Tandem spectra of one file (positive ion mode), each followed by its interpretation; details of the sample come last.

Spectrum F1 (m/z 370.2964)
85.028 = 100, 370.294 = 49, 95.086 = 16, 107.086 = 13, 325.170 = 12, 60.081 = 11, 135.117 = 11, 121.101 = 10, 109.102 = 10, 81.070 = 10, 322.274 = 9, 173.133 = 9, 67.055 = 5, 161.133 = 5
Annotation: Fragments are those of a acylcarnitine. Mass fits CAR 14:1, C21H39NO4, as [M+H]+. Retention time: 5.7 min.
Fragment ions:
370.294 = C21H40NO4+ precursor
322.274 = C20H36NO2+
173.133 = C13H17+
161.133 = C12H17+
135.117 = C10H15+
121.101 = C9H13+
109.102 = C8H13+
107.086 = C8H11+
95.086 = C7H11+
85.028 = C4H5O2+
81.070 = C6H9+
67.055 = C5H7+
60.081 = C3H10N+

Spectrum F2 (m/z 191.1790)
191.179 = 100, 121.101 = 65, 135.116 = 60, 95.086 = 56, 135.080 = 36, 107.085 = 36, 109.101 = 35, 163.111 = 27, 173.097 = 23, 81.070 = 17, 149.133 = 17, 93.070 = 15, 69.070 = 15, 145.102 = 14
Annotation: The ion is C14H23+. Confidence 1.00. Retention time: 5.7 min.
Fragment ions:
191.179 = C14H23+ precursor
149.133 = C11H17+
135.116 = C10H15+
121.101 = C9H13+
109.101 = C8H13+
107.085 = C8H11+
95.086 = C7H11+
93.070 = C7H9+
81.070 = C6H9+
69.070 = C5H9+

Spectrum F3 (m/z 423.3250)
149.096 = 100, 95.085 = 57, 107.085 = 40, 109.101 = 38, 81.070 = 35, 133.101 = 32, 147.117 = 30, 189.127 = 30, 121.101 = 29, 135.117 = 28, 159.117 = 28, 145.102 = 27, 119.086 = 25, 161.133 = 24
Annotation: The ion is C29H43O2+. Confidence 0.92. Retention time: 5.7 min.
Fragment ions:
189.127 = C13H17O+
161.133 = C12H17+
159.117 = C12H15+
149.096 = C10H13O+
147.117 = C11H15+
145.102 = C11H13+
135.117 = C10H15+
133.101 = C10H13+
121.101 = C9H13+
119.086 = C9H11+
109.101 = C8H13+
107.085 = C8H11+
95.085 = C7H11+
81.070 = C6H9+

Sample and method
Species: Mus musculus
Instrument: Q Exactive
Run details: extract: methanol-water (1:1); material: stool; method: C18 reverse phase, positive mode, Q Exactive; sleep: ad libitum; strain: C57BL/6N; time: pre sleep deprivation; treatment: BBS (control); latitude and longitude as deposited: 42.06 N, 87.67 W
Study: ONR Primary - Stool
Tags: sleep, GNPS, ONR, Stool, Metabolomics
